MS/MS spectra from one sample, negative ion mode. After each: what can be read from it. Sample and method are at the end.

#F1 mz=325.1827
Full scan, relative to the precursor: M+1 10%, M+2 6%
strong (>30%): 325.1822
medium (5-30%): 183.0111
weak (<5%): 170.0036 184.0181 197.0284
Likely formula C18H30O3S ([M-H]-, ion C18H29O3S-). Likely class: Benzene and substituted derivatives. (p = 1.00). It comes off at 26 s.
Peak assignments: 325.1822 C18H29O3S- precursor; 197.0284 C9H9O3S-; 183.0111 C8H7O3S-
Chance of each structure for C18H30O3S [M-H]-: 4-dodecan-3-ylbenzenesulfonic acid, CCCCCCCCCC(CC)c1ccc(S(=O)(=O)O)cc1, p=17%; 4-dodecan-6-ylbenzenesulfonic acid, CCCCCCC(CCCCC)c1ccc(S(=O)(=O)O)cc1, p=12%; 4-dodecan-2-ylbenzenesulfonic acid, CCCCCCCCCCC(C)c1ccc(S(=O)(=O)O)cc1, p=6%; Dodecylbenzenesulfonic acid, CCCCCCCCCCCCc1ccc(S(=O)(=O)O)cc1, p=5%; something else, p=60%

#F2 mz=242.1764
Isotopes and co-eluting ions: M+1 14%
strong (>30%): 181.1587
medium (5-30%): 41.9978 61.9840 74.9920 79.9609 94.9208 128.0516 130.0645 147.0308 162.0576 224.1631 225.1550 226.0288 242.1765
Likely formula C13H25NO3 ([M-H]-, ion C13H24NO3-). Likely class: Fatty Acyls. (p = 0.94). It comes off at 30 s.
Peak assignments: 242.1765 C13H24NO3- precursor; 181.1587 C12H21O-; 41.9978 CNO-
Chance of each structure for C13H25NO3 [M-H]-: 13-amino-13-oxotridecanoic acid, NC(=O)CCCCCCCCCCCC(=O)O (in silico), p=16%; something else, p=84%

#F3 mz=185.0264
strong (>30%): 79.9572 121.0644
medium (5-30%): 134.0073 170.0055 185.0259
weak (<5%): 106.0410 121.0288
Likely formula C8H10O3S ([M-H]-, ion C8H9O3S-). Likely class: Benzene and substituted derivatives. (p = 0.90). It comes off at 32 s.
Peak assignments: 185.0259 C8H9O3S- precursor; 121.0644 C8H9O-; 121.0288 C7H5O2-
Chance of each structure for C8H10O3S [M-H]-: 2-ethylbenzenesulfonic acid, CCc1ccccc1S(=O)(=O)O, p=38%; 4-ethylphenylsulfonic acid, CCc1ccc(S(=O)(=O)O)cc1, p=13%; something else, p=49%

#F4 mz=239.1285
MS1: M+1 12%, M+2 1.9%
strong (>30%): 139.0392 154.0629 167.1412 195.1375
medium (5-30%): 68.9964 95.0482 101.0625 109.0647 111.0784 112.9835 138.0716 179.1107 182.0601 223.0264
The ion is C13H19O4-. (p = 0.99). It comes off at 32 s.
Peak assignments: 195.1375 C12H19O2-; 139.0392 C7H7O3-; 109.0647 C7H9O-

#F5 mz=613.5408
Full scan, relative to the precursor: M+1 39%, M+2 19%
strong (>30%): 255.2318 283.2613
The ion is C37H73O6-. (p = 0.97). It comes off at 33 s.
Peak assignments: 283.2613 C18H35O2-; 255.2318 C16H31O2-

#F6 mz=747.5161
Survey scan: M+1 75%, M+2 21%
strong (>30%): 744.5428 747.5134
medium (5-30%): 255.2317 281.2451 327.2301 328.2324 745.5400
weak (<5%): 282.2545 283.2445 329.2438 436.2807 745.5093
phosphatidylglycerol (or its isomer BMP); PG 16:0_18:1; C40H77O10P; [M-H]-. It comes off at 35 s.
Peak assignments: 283.2445 C21H31-; 255.2317 C16H31O2-

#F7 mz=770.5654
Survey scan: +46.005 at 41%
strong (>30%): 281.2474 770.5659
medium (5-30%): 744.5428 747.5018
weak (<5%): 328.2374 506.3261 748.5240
Likely formula C43H82NO8P ([M-H]-, ion C43H81NO8P-). Likely class: Glycerophospholipids. (p = 0.92). It comes off at 35 s.
Peak assignments: 770.5659 C43H81NO8P- precursor; 506.3261 C25H49NO7P-; 281.2474 C18H33O2-

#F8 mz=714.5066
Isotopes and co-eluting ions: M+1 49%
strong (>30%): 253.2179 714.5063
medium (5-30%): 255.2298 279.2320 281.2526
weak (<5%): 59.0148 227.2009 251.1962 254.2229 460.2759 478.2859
Likely formula C39H74NO8P ([M-H]-, ion C39H73NO8P-). Likely class: Glycerophospholipids. (p = 0.97). It comes off at 36 s.
Peak assignments: 714.5063 C39H73NO8P- precursor; 279.2320 C18H31O2-; 253.2179 C16H29O2-; 227.2009 C14H27O2-; 59.0148 C2H3O2-

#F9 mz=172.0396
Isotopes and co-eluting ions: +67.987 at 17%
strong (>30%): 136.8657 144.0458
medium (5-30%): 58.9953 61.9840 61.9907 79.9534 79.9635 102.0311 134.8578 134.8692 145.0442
Likely formula C10H7NO2 ([M-H]-, ion C10H6NO2-). (p = 0.94). It comes off at 48 s.
Peak assignments: 144.0458 C9H6NO-
Chance of each structure for C10H7NO2 [M-H]-: 2-quinolinecarboxylic acid, O=C(O)c1ccc2ccccc2n1, p=22%; N-Phenylmaleimide, O=C1C=CC(=O)N1c1ccccc1, p=6%; something else, p=72%

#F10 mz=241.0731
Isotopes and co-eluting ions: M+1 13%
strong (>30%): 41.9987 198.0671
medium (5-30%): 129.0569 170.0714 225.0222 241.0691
The ion is C12H9N4O2-. Likely class: Pteridines and derivatives. (p = 1.00). It comes off at 57 s.
Peak assignments: 198.0671 C11H8N3O-; 170.0714 C10H8N3-; 41.9987 CNO-

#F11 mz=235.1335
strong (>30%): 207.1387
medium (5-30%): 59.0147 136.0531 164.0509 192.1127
The ion is C14H19O3-. (p = 0.98). It comes off at 58 s.
Peak assignments: 207.1387 C13H19O2-; 59.0147 C2H3O2-
Chance of each structure for C14H20O3 [M-H]-: 4,6-ditert-butyl-7-oxabicyclo[4.1.0]hept-4-ene-2,3-dione, CC(C)(C)C1=CC2(C(C)(C)C)OC2C(=O)C1=O, p=14%; something else, p=86%

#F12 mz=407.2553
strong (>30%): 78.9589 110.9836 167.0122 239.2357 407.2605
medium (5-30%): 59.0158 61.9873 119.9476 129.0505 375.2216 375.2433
The ion is C20H40O6P-. (p = 0.95). It comes off at 87 s.
Peak assignments: 407.2605 C20H40O6P- precursor; 239.2357 C16H31O-; 110.9836 CH4O4P-; 78.9589 O3P-

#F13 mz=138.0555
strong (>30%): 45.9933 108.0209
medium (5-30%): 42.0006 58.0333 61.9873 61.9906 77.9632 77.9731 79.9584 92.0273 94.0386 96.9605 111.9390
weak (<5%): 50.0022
The ion is C7H8NO2-. (p = 0.96). It comes off at 87 s.
Peak assignments: 50.0022 C3N-

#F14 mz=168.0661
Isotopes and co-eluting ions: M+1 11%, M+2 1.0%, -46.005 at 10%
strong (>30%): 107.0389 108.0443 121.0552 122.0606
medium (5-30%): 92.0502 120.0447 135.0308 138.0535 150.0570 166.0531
Putatively pyridoxine (C8H11NO3, [M-H]-): c1(CO)c(CO)cnc(C)c1O. Compound class: Organoheterocyclic compounds / Pyridines and derivatives. It comes off at 100 s.
Peak assignments: 150.0570 C8H8NO2-; 122.0606 C7H8NO-; 120.0447 C7H6NO-; 108.0443 C6H6NO-; 92.0502 C6H6N-

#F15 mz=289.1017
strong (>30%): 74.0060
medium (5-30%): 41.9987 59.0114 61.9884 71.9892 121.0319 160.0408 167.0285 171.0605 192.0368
The ion is C15H17N2O2S-. (p = 0.99). It comes off at 133 s.
Peak assignments: 171.0605 C7H11N2OS-; 167.0285 C7H7N2OS-; 160.0408 C9H6NO2-; 121.0319 C4H9O2S-; 74.0060 C2H4NS-; 41.9987 CNO-

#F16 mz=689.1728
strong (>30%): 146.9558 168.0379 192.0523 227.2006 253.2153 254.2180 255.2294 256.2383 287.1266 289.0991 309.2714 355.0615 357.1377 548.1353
The ion is C32H34N4NaO8S2-. Another ion of the same compound would help confirm this. (p = 0.96). It comes off at 133 s.
Peak assignments: 168.0379 C4H7N3NaO3-

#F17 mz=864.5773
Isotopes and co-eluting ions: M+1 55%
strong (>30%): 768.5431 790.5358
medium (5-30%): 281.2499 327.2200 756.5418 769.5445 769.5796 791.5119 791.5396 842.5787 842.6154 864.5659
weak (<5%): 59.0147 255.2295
The ion is C46H84NNaO10P-. Another ion of the same compound would help confirm this. (p = 0.92). It comes off at 141 s.
Peak assignments: 864.5659 C46H84NNaO10P- precursor; 281.2499 C18H33O2-; 59.0147 C2H3O2-

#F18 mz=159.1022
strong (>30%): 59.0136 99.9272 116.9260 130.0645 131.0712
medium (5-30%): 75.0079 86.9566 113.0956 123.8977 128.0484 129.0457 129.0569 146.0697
The ion is C8H15O3-. (p = 0.93). It comes off at 142 s.
Peak assignments: 131.0712 C6H11O3-; 129.0569 C6H9O3-; 113.0956 C7H13O-; 75.0079 C2H3O3-; 59.0136 C2H3O2-

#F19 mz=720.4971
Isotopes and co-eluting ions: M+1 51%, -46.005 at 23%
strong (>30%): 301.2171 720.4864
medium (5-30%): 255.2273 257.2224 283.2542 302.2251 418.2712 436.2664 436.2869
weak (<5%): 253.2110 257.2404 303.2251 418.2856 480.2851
The ion is C41H71NO7P-. Likely class: Glycerophospholipids. (p = 1.00). It comes off at 143 s.
Peak assignments: 480.2851 C26H43NO5P-; 436.2869 C21H43NO6P-; 418.2712 C21H41NO5P-; 301.2171 C20H29O2-

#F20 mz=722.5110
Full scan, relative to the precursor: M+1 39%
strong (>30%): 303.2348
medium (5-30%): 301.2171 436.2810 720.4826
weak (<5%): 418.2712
The ion is C41H73NO7P-. Likely class: Glycerophospholipids. (p = 1.00). It comes off at 143 s.
Peak assignments: 436.2810 C21H43NO6P-; 418.2712 C21H41NO5P-; 303.2348 C20H31O2-; 301.2171 C20H29O2-

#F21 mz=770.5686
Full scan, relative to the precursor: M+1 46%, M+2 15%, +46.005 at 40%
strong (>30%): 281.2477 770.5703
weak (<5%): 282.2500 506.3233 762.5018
Likely formula C43H82NO8P ([M-H]-, ion C43H81NO8P-). Likely class: Glycerophospholipids. (p = 0.97). It comes off at 143 s.
Peak assignments: 770.5703 C43H81NO8P- precursor; 506.3233 C25H49NO7P-; 281.2477 C18H33O2-

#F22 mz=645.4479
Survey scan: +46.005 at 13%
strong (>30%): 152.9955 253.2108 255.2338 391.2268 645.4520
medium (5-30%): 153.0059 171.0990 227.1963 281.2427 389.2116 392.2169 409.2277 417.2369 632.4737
Likely formula C35H67O8P ([M-H]-, ion C35H66O8P-). Likely class: Glycerophospholipids. (p = 1.00). It comes off at 147 s.
Peak assignments: 645.4520 C35H66O8P- precursor; 417.2369 C21H38O6P-; 391.2268 C19H36O6P-; 389.2116 C19H34O6P-; 255.2338 C16H31O2-; 152.9955 C3H6O5P-

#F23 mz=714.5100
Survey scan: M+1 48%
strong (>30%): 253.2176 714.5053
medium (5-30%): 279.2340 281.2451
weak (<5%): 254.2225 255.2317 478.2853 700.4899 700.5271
The ion is C39H73NO8P-. Likely class: Glycerophospholipids. (p = 1.00). It comes off at 147 s.
Peak assignments: 714.5053 C39H73NO8P- precursor; 700.4899 C38H71NO8P-; 279.2340 C18H31O2-; 255.2317 C16H31O2-; 253.2176 C16H29O2-

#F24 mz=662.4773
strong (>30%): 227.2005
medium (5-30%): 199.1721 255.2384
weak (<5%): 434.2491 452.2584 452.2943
Likely formula C35H70NO8P ([M-H]-, ion C35H69NO8P-). Likely class: Glycerophospholipids. (p = 0.95). It comes off at 150 s.
Peak assignments: 227.2005 C14H27O2-; 199.1721 C12H23O2-

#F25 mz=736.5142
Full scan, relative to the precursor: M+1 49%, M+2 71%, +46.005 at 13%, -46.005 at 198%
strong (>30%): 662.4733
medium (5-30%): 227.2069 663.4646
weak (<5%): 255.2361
The ion is C38H75NO10P-. Likely class: Glycerophospholipids. (p = 0.94). It comes off at 150 s.
Peak assignments: 663.4646 C35H68O9P-; 662.4733 C35H69NO8P-

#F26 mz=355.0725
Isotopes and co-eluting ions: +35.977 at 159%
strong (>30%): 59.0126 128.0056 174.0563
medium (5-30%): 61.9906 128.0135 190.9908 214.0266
The ion is C16H16N2NaO4S-. Likely class: Peptidomimetics. Another ion of the same compound would help confirm this. (p = 0.96). It comes off at 153 s.
Peak assignments: 59.0126 C2H3O2-

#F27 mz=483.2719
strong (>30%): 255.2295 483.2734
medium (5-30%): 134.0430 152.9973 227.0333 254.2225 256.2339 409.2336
[M-H]- of LPG 16:0, C22H45O9P (rule-based lipid annotation). The spectrum gives chain length, not branching or attachment site. It comes off at 174 s.
Peak assignments: 483.2734 C22H44O9P- precursor; 409.2336 C19H38O7P-; 152.9973 C3H6O5P-

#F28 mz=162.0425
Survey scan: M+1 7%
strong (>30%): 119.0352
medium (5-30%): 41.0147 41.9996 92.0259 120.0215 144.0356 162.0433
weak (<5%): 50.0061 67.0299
Level 2: Pterin | C6H5N5O | [M-H]- | N=c1nc(O)c2nccnc2[nH]1. Class: Organoheterocyclic compounds > Pteridines and derivatives. It comes off at 183 s.
Peak assignments: 162.0433 C6H4N5O- precursor; 119.0352 C5H3N4-; 92.0259 C4H2N3-; 67.0299 C3H3N2-; 41.9996 CNO-

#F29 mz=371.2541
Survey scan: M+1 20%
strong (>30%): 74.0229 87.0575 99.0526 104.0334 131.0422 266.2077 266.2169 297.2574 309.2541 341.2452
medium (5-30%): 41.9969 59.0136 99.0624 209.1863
Likely formula C19H36N2O5 ([M-H]-, ion C19H35N2O5-). Likely class: Carboxylic acids and derivatives. (p = 0.95). It comes off at 183 s.
Peak assignments: 341.2452 C18H33N2O4-; 309.2541 C18H33N2O2-; 297.2574 C17H33N2O2-; 87.0575 C3H7N2O-; 59.0136 C2H3O2-; 41.9969 CNO-
Chance of each structure for C19H36N2O5 [M-H]-: CCCCCCCCCCCCCC(=O)NCC(=O)NC(CO)C(=O)O, p=53%; CC(C)CCCCCCCCCCC(=O)NCC(=O)NC(CO)C(=O)O (in silico), p=4%; something else, p=43%

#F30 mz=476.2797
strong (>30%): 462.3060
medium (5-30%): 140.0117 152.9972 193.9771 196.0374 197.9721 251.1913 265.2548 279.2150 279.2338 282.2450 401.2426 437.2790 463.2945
[M-H]- of LPE 18:2, C23H44NO7P (rule-based lipid annotation). It comes off at 185 s.
Peak assignments: 282.2450 C17H32NO2-; 279.2338 C18H31O2-; 265.2548 C18H33O-; 196.0374 C5H11NO5P-; 152.9972 C3H6O5P-; 140.0117 C2H7NO4P-

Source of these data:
Sample origin: Homo sapiens
Instrument: ABI Sciex 6600 TripleTOF
Study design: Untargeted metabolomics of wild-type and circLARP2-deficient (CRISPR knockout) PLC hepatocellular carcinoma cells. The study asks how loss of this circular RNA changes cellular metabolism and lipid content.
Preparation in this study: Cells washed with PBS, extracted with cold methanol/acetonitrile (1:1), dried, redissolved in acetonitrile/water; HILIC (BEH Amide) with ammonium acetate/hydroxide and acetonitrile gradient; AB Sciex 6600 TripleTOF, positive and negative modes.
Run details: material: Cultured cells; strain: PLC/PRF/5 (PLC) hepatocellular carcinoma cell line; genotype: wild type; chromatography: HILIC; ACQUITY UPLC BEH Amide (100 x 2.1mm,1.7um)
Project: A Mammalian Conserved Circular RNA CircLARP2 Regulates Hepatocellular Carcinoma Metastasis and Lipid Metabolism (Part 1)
